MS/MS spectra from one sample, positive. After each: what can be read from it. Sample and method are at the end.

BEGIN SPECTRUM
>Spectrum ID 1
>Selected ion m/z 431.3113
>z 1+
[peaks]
(60.045,17) C2H6NO+
(69.070,12) C5H9+
(81.070,12) C6H9+
(89.060,17)
(95.086,16) C7H11+
(106.050,48) C3H8NO3+
(109.101,11) C8H13+
(116.034,12) C4H6NO3+
(133.065,10) C9H9O+
(133.086,12)
(145.061,100) C5H9N2O3+
(163.072,10) C5H11N2O4+
(280.263,16) C18H34NO+
(298.273,22) C18H36NO2+
(326.269,29) C19H36NO3+
(385.311,12)
(395.292,17) C22H39N2O4+
(413.302,26) C22H41N2O5+
END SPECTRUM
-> Ion C22H43N2O6+, likely [M+H]+ of C22H42N2O6; structure open. Class: Carboxylic acids and derivatives. (p = 0.96). It comes off at 4.4 min.
Possible structures for C22H42N2O6 [M+H]+ (probability): 30% N-3-hydroxy-13-methyl-hexadecanoyl glycyl-serine, CC(C)CCCCCCCCCCCC(O)CC(=O)NCC(=O)NC(CO)C(=O)O | 3% CCCCCCCCCCCCCCC(O)CC(=O)NCC(=O)NC(CO)C(=O)O (in silico) | 3% CCCC(C)CCCCCCCCCC(O)CC(=O)NCC(=O)NC(CO)C(=O)O | 64% something else

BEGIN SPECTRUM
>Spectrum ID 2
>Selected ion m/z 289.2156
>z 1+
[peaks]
(67.055,20) C5H7+
(81.070,30) C6H9+
(91.054,21) C7H7+
(93.070,20) C7H9+
(95.085,47) C7H11+
(105.070,24) C8H9+
(107.085,22) C8H11+
(109.101,22) C8H13+
(119.086,40) C9H11+
(121.101,42) C9H13+
(133.101,55) C10H13+
(135.117,21) C10H15+
(145.101,24) C11H13+
(147.117,48) C11H15+
(159.117,22) C12H15+
(161.133,34) C12H17+
(175.148,22) C13H19+
(289.216,100) precursor
END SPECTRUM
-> Composition C19H29O2+; not identified further. (p = 1.00). It comes off at 4.4 min.

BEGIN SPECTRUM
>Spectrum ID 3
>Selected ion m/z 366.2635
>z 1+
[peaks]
(67.055,69) C5H7+
(69.070,55) C5H9+
(79.054,65) C6H7+
(81.070,87) C6H9+
(91.054,87) C7H7+
(93.070,88) C7H9+
(95.086,76) C7H11+
(105.070,69) C8H9+
(107.086,59) C8H11+
(117.070,72) C9H9+
(119.086,70) C9H11+
(121.101,52) C9H13+
(129.070,54) C10H9+
(131.086,100) C10H11+
(133.101,62) C10H13+
(145.101,64) C11H13+
(157.101,50) C12H13+
(349.274,68)
END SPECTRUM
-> Ion C21H36NO4+, likely [M+NH4]+ of C21H32O4; structure open. (p = 0.98). It comes off at 4.4 min.

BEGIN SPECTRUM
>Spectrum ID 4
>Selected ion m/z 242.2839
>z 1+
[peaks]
(57.070,42) C4H9+
(69.070,1)
(71.086,33) C5H11+
(83.086,1)
(85.101,19) C6H13+
(95.086,1)
(242.284,100) precursor
END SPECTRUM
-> Composition C16H36N+; not identified further. Class: Organonitrogen compounds. (p = 1.00). It comes off at 4.4 min.

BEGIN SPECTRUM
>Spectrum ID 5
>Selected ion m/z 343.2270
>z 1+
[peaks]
(57.034,19) C3H5O+
(79.054,14) C6H7+
(81.070,15) C6H9+
(89.060,12)
(91.054,26) C7H7+
(93.070,18) C7H9+
(95.086,12) C7H11+
(105.034,77) C7H5O+
(105.070,14) C8H9+
(117.070,30) C9H9+
(119.086,17) C9H11+
(129.070,18) C10H9+
(131.086,25) C10H11+
(143.086,18) C11H11+
(145.101,15) C11H13+
(163.075,100) C10H11O2+
(169.101,14) C13H13+
(171.117,13) C13H15+
END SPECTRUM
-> Composition C22H31O3+; not identified further. (p = 1.00). It comes off at 4.5 min.
Possible structures (probability): 27% Iloprost, CC#CCC(C)C(O)C=CC1C(O)CC2CC(=CCCCC(=O)O)CC21 as [M+H-H2O]+ | 5% CCC1OC1CC=CCC=CCC=CCC=CC=CC1CCC(=O)O1 as [M+H]+ | 68% something else

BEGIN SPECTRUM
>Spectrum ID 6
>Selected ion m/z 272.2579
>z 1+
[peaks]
(55.055,4) C4H7+
(57.071,15) C4H9+
(62.060,100) C2H8NO+
(67.055,5) C5H7+
(69.070,15) C5H9+
(71.086,13) C5H11+
(81.070,17) C6H9+
(83.086,15) C6H11+
(95.086,16) C7H11+
(97.101,10) C7H13+
(109.102,4) C8H13+
(119.086,5) C9H11+
(230.140,15)
(254.249,9) C16H32NO+
(254.284,49)
(255.210,5)
(255.233,12) C16H31O2+
(272.259,21) precursor
END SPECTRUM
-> [M+H]+ of NAE 14:0, C16H33NO2 (rule-based lipid annotation). The spectrum gives chain length, not branching or attachment site. It comes off at 4.5 min.

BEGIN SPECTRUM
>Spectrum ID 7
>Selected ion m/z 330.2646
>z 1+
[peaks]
(67.055,52) C5H7+
(69.070,43) C5H9+
(76.040,87) C2H6NO2+
(81.070,70) C6H9+
(91.054,52) C7H7+
(93.070,62) C7H9+
(95.086,73) C7H11+
(105.070,53) C8H9+
(107.085,46) C8H11+
(117.070,70) C9H9+
(119.086,71) C9H11+
(121.101,61) C9H13+
(131.086,100) C10H11+
(133.101,51) C10H13+
(145.101,60) C11H13+
(147.117,47) C11H15+
(159.117,53) C12H15+
(173.133,40) C13H17+
END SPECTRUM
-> Ion C18H36NO4+, likely [M+H]+ of C18H35NO4; structure open. Class: Carboxylic acids and derivatives. (p = 0.96). It comes off at 4.5 min.

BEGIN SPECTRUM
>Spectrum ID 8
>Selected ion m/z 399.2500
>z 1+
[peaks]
(55.055,29) C4H7+
(57.070,79) C4H9+ (*CCCC)
(59.050,8) C3H7O+
(73.029,21) C3H5O2+
(80.948,5)
(83.086,33) C6H11+
(89.060,21) C4H9O2+
(98.984,17) H4O4P+
(101.096,46) C6H13O+ (*CCOCCCC)
(125.000,7) C2H6O4P+
(133.086,10) C6H13O3+
(143.010,16) C2H8O5P+
(169.026,2)
(199.073,100) C6H16O5P+
(225.090,3)
(243.100,3)
(299.161,36) C12H28O6P+ (*OP(=O)(OCCOCCCC)OCCOCCCC)
(399.250,16) precursor
END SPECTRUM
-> Tri(butoxyethyl)phosphate, CCCCOCCOP(=O)(OCCOCCCC)OCCOCCCC; C18H39O7P, [M+H]+. No standard was run. Class: Organic phosphoric acids and derivatives. (p = 0.96). It comes off at 4.5 min.
Possible structures for C18H39O7P [M+H]+ (probability): 96% Tri(butoxyethyl)phosphate, CCCCOCCOP(=O)(OCCOCCCC)OCCOCCCC | 4% something else

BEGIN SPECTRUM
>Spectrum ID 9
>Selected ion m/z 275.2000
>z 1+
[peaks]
(95.085,6) C7H11+
(111.080,22) C7H11O+
(117.070,7) C9H9+
(123.080,8) C8H11O+
(131.085,10) C10H11+
(135.080,18) C9H11O+
(145.101,7) C11H13+
(159.117,10) C12H15+
(171.117,14) C13H15+
(173.132,6) C13H17+
(181.122,15) C11H17O2+
(191.143,100) C13H19O+
(192.146,6)
(199.148,6) C15H19+
(215.179,10) C16H23+
(217.159,6) C15H21O+
(257.190,8) C18H25O+
(275.200,32) precursor
END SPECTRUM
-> Composition C18H27O2+; not identified further. (p = 1.00). It comes off at 4.6 min.

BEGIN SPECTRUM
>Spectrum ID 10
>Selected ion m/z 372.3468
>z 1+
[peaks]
(57.070,35) C4H9+
(69.070,39) C5H9+
(71.086,27) C5H11+
(73.029,47) C3H5O2+
(81.070,44) C6H9+
(83.086,60) C6H11+
(89.060,100)
(90.091,30)
(95.085,46) C7H11+
(97.101,59) C7H13+
(109.101,30) C8H13+
(111.117,42) C8H15+
(123.117,28) C9H15+
(133.086,48)
(273.257,32) C20H33+
(291.268,46) C20H35O+
(305.211,23)
(309.278,40) C20H37O2+
END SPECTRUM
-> Composition C22H46NO3+; not identified further. (p = 0.99). It comes off at 4.6 min.

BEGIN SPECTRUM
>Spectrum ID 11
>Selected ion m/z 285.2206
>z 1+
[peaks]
(69.070,4) C5H9+
(73.029,7)
(79.054,7) C6H7+
(81.070,7) C6H9+
(89.060,11)
(91.054,5) C7H7+
(93.070,100) C7H9+
(95.085,7) C7H11+
(105.070,5) C8H9+
(109.101,6) C8H13+
(119.086,4)
(121.101,89) C9H13+
(123.080,4)
(133.086,6)
(135.080,3)
(145.101,3)
(239.149,5)
(285.221,46) precursor
END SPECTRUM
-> Composition C20H29O+; not identified further. Class: Prenol lipids. (p = 0.99). It comes off at 4.6 min.

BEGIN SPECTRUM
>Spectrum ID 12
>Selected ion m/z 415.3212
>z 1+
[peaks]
(73.029,20) C3H5O2+
(81.070,16) C6H9+
(89.060,100)
(95.086,22) C7H11+
(107.085,15) C8H11+
(109.101,18) C8H13+
(119.085,16) C9H11+
(121.101,16) C9H13+
(133.086,57)
(133.101,12) C10H13+
(147.117,14) C11H15+
(161.133,15) C12H17+
(165.091,15) C10H13O2+
(177.112,12)
(215.179,14) C16H23+
(379.301,12) C27H39O+
(397.310,68) C27H41O2+
(398.314,12)
END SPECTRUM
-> Composition C27H43O3+; not identified further. Class: Steroids and steroid derivatives. (p = 1.00). It comes off at 4.6 min.

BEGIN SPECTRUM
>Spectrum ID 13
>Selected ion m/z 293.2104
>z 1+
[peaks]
(67.055,4) C5H7+
(69.070,7) C5H9+
(81.070,9) C6H9+
(93.070,7) C7H9+
(95.085,12) C7H11+
(107.086,7) C8H11+
(109.101,6) C8H13+
(115.964,5)
(119.085,4) C9H11+
(121.101,9) C9H13+
(133.101,6) C10H13+
(139.112,4) C9H15O+
(149.096,4) C10H13O+
(151.112,17) C10H15O+
(233.190,4) C16H25O+
(266.068,8)
(275.200,10) C18H27O2+
(293.210,100) precursor
END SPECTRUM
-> Composition C18H29O3+; not identified further. (p = 0.99). It comes off at 4.6 min.

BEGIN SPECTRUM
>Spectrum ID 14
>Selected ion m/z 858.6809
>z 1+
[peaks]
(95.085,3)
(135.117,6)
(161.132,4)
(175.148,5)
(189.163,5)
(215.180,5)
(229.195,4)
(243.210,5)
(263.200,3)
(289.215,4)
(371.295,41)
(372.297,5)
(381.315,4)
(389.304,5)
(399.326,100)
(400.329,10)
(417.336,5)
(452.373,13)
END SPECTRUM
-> Not annotated. It comes off at 4.7 min.

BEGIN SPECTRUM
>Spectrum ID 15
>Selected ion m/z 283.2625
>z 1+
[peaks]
(57.070,29) C4H9+
(69.070,22) C5H9+
(71.086,22) C5H11+
(73.029,21) C3H5O2+
(81.070,17) C6H9+
(83.086,17) C6H11+
(85.101,15) C6H13+
(89.060,100)
(95.085,19) C7H11+
(97.101,20) C7H13+
(109.101,12) C8H13+
(121.101,13) C9H13+
(123.117,11) C9H15+
(133.086,46)
(135.117,19) C10H15+
(149.132,13) C11H17+
(177.113,10)
(239.149,22)
END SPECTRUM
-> Composition C18H35O2+; not identified further. (p = 1.00). It comes off at 4.8 min.

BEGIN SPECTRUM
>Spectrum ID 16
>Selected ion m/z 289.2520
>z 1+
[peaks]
(69.070,38) C5H9+
(81.070,39) C6H9+
(93.070,22) C7H9+
(95.085,100) C7H11+
(105.070,40) C8H9+
(107.085,33) C8H11+
(109.101,62) C8H13+
(113.096,22) C7H13O+
(119.085,41) C9H11+
(121.101,32) C9H13+
(127.112,39) C8H15O+
(133.101,32) C10H13+
(147.116,41) C11H15+
(149.133,25) C11H17+
(159.117,29) C12H15+
(198.115,46)
(233.191,22) C16H25O+
(289.252,83) precursor
END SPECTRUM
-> Composition C20H33O+; not identified further. (p = 1.00). It comes off at 4.8 min.

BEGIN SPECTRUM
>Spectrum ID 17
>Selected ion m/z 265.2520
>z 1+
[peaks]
(55.055,21) C4H7+
(57.070,18) C4H9+
(67.055,25) C5H7+
(69.070,56) C5H9+
(81.070,51) C6H9+
(83.086,51) C6H11+
(93.070,17) C7H9+
(95.086,57) C7H11+
(97.101,44) C7H13+
(107.085,18) C8H11+
(109.101,36) C8H13+
(111.117,21) C8H15+
(121.101,37) C9H13+
(123.117,17) C9H15+
(135.117,38) C10H15+
(149.133,29) C11H17+
(247.242,53) C18H31+
(265.252,100) precursor
END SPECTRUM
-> C18H34O2, seen as [M+H-H2O]+: FA 18:1. Compound class: fatty acid. It comes off at 4.8 min.

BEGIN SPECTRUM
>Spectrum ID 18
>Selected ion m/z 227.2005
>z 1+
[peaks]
(55.055,27) C4H7+
(57.070,39) C4H9+
(69.070,100) C5H9+
(71.086,32) C5H11+
(81.070,36) C6H9+
(83.086,54) C6H11+
(93.070,20) C7H9+
(95.085,47) C7H11+
(97.101,74) C7H13+
(107.085,29) C8H11+
(109.101,30) C8H13+
(111.117,44) C8H15+
(121.101,32) C9H13+
(135.117,43)
(149.132,24) C11H17+
(167.180,28) C12H23+
(191.179,82) C14H23+
(209.190,46) C14H25O+
END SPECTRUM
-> Composition C14H27O2+; not identified further. (p = 1.00). It comes off at 4.8 min.

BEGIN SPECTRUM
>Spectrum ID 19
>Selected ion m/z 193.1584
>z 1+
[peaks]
(58.066,10)
(69.070,9) C5H9+
(81.070,8) C6H9+
(87.044,8)
(93.070,9) C7H9+
(95.086,9) C7H11+
(107.086,13) C8H11+
(109.065,20) C7H9O+
(109.101,7) C8H13+
(119.086,13) C9H11+
(123.080,26) C8H11O+
(123.117,8) C9H15+
(133.101,27) C10H13+
(135.044,40)
(135.117,39) C10H15+
(137.096,15) C9H13O+
(175.148,43) C13H19+
(193.159,100) precursor
END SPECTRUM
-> Composition C13H21O+; not identified further. Class: Prenol lipids. (p = 1.00). It comes off at 4.9 min.

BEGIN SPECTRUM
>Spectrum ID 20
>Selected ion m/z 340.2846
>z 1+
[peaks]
(55.055,27) C4H7+
(69.070,11) C5H9+
(81.070,15) C6H9+
(83.086,51) C6H11+
(95.049,53) C6H7O+
(95.086,39) C7H11+
(105.070,10) C8H9+
(107.086,19) C8H11+
(109.065,31) C7H9O+
(113.096,15) C7H13O+
(119.086,10) C9H11+
(121.101,10) C9H13+
(123.080,13) C8H11O+
(135.117,12) C10H15+
(147.117,18) C11H15+
(165.127,100) C11H17O+
(175.148,15) C13H19+
(193.159,23) C13H21O+
END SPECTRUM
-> Ion C20H38NO3+, likely [M+NH4]+ of C20H34O3; structure open. (p = 0.98). It comes off at 4.9 min.

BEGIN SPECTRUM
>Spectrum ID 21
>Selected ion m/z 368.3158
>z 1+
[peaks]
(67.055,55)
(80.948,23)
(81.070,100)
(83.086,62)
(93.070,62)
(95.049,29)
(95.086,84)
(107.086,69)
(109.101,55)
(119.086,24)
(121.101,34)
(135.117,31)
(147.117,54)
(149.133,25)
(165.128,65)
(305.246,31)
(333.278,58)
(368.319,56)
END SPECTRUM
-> Unassigned. It comes off at 4.9 min.

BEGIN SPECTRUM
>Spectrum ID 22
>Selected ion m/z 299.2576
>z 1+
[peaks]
(55.055,21) C4H7+
(57.070,99) C4H9+
(67.055,39) C5H7+
(69.070,55) C5H9+
(71.086,100) C5H11+
(81.070,90) C6H9+
(83.086,57) C6H11+
(95.086,56) C7H11+
(97.101,59) C7H13+
(107.085,27) C8H11+
(109.101,39) C8H13+
(111.117,24) C8H15+
(123.117,44) C9H15+
(133.101,22) C10H13+
(141.127,72) C9H17O+
(245.226,29) C18H29+
(263.237,24) C18H31O+
(299.257,24) precursor
END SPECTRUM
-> Composition C18H35O3+; not identified further. Class: Fatty Acyls. (p = 1.00). It comes off at 4.9 min.

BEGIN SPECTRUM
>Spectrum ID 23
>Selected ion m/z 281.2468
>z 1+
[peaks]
(55.055,27) C4H7+
(57.070,96) C4H9+
(67.055,41) C5H7+
(69.070,54) C5H9+
(71.086,100) C5H11+
(79.054,19) C6H7+
(81.070,87) C6H9+
(83.086,40) C6H11+
(95.086,47) C7H11+
(97.101,40) C7H13+
(107.086,28) C8H11+
(109.101,32) C8H13+
(111.117,13) C8H15+
(119.086,11) C9H11+
(121.101,12) C9H13+
(123.117,35) C9H15+
(133.101,17) C10H13+
(141.127,43) C9H17O+
END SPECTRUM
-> Composition C18H33O2+; not identified further. Class: Fatty Acyls. (p = 1.00). It comes off at 4.9 min.

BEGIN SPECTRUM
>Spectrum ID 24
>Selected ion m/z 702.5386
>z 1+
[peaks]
(57.070,30) C4H9+
(69.070,3)
(71.086,36) C5H11+
(73.029,9) C3H5O2+
(73.065,11) C4H9O+
(85.101,23) C6H13+
(87.044,10) C4H7O2+
(89.060,100) C4H9O2+
(99.117,4)
(107.070,2)
(113.133,2)
(117.091,7) C6H13O2+
(131.071,3)
(133.086,60) C6H13O3+
(177.112,18) C8H17O4+
(221.139,3)
(271.263,3)
(315.286,3)
END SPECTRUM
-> Ion C35H76NO12+, likely [M+NH4]+ of C35H72O12; structure open. Class: Organooxygen compounds. (p = 0.95). It comes off at 5.0 min.
Possible structures for C35H72O12 [M+NH4]+ (probability): 30% CCCCCCCCCCCCCOCCOCCOCCOCCOCCOCCOCCOCCOCCOCCOCCO | 8% CC(C)CCCCCCCCCCOCCOCCOCCOCCOCCOCCOCCOCCOCCOCCOCCO | 62% something else

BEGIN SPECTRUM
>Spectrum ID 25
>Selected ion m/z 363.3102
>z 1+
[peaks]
(57.070,43) C4H9+
(69.070,5) C5H9+
(71.086,26) C5H11+
(80.948,11)
(81.070,8)
(85.101,15) C6H13+
(89.060,100)
(90.977,9)
(91.054,4)
(95.086,4)
(104.968,5)
(119.086,9)
(121.101,4)
(133.086,29)
(149.024,11)
(151.097,9) C6H15O4+
(195.122,18) C8H19O5+
(283.206,9)
END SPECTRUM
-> C20H42O5, [M+H]+: 3,6,9,12-Tetraoxatetracosan-1-ol or an isomer (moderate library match). C(COCCCCCCCCCCCC)OCCOCCOCCO Branching and double-bond position are not determined by this spectrum. It comes off at 5.0 min.

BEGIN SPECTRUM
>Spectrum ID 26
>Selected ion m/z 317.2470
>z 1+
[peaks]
(67.055,31) C5H7+
(81.070,36) C6H9+
(91.054,50) C7H7+
(93.070,25) C7H9+
(95.086,32) C7H11+
(105.070,49) C8H9+
(119.086,63) C9H11+
(121.101,23) C9H13+
(131.086,24) C10H11+
(133.101,57) C10H13+
(145.101,25) C11H13+
(147.117,44) C11H15+
(159.117,27) C12H15+
(161.132,37) C12H17+
(173.133,23) C13H17+
(175.148,21) C13H19+
(285.220,27) C20H29O+
(317.247,100) precursor
END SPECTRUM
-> Composition C21H33O2+; not identified further. (p = 1.00). It comes off at 5.0 min.

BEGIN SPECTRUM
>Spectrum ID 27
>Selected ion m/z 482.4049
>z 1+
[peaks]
(57.070,32) C4H9+
(71.086,37) C5H11+
(73.065,3)
(80.948,4)
(85.101,22) C6H13+
(89.060,100)
(99.117,3)
(111.117,4)
(117.092,3)
(133.086,58)
(177.112,16)
(239.150,4)
(271.264,3)
(283.175,25) C12H27O7+
(447.349,3)
(465.378,11) C25H53O7+
END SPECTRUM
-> Ion C25H56NO7+, likely [M+NH4]+ of C25H52O7; structure open. Class: Organooxygen compounds. (p = 1.00). It comes off at 5.0 min.
Possible structures for C25H52O7 [M+NH4]+ (probability): 30% CCCCCCCCCCCCCOCCOCCOCCOCCOCCOCCO | 11% CC(C)CCCCCCCCCCOCCOCCOCCOCCOCCOCCO | 59% something else

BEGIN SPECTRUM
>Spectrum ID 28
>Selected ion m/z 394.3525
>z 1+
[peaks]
(57.070,43) C4H9+
(71.086,40) C5H11+
(80.948,11)
(85.101,22) C6H13+
(89.060,100)
(95.086,7) C7H11+
(107.071,6) C4H11O3+
(113.000,10)
(133.086,55)
(151.097,3)
(159.118,7) C12H15+
(169.027,11)
(174.092,6)
(177.113,8)
(195.123,83) C8H19O5+
(215.180,10) C16H23+
(377.326,23) C21H45O5+
(378.332,3)
END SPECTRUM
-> Ion C21H48NO5+, likely [M+NH4]+ of C21H44O5; structure open. Class: Organooxygen compounds. (p = 0.97). It comes off at 5.0 min.
Possible structures for C21H44O5 [M+NH4]+ (probability): 30% 2-[2-[2-(2-tridecoxyethoxy)ethoxy]ethoxy]ethanol, CCCCCCCCCCCCCOCCOCCOCCOCCO | 5% 2-[2-[2-[2-(11-methyldodecoxy)ethoxy]ethoxy]ethoxy]ethanol, CC(C)CCCCCCCCCCOCCOCCOCCOCCO | 65% something else

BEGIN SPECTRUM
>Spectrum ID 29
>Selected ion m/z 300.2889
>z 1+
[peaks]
(57.070,7) C4H9+
(62.060,100) C2H8NO+
(69.070,2) C5H9+
(71.086,5) C5H11+
(81.070,4) C6H9+
(83.086,2) C6H11+
(85.101,3) C6H13+
(89.060,8)
(95.086,5) C7H11+
(109.101,3) C8H13+
(133.086,5)
(282.279,3) C18H36NO+
(283.175,3)
(283.262,10) C18H35O2+
(300.289,15) precursor
END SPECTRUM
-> Level 2: Palmitoylethanolamide | C18H37NO2 | [M+H]+ | CCCCCCCCCCCCCCCC(=O)NCCO In shorthand, NAE 16:0. Chain, branch and double-bond positions are not determined. Compound class: Organic acids and derivatives > Carboximidic acids and derivatives. It comes off at 5.0 min.

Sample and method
Source given for the study: environmental samples
Mass spectrometer: Q Exactive
Preparation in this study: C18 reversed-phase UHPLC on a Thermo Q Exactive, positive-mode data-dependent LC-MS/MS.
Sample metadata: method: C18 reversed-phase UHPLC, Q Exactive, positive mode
Title: EMP 500 Metabolomics
Tags: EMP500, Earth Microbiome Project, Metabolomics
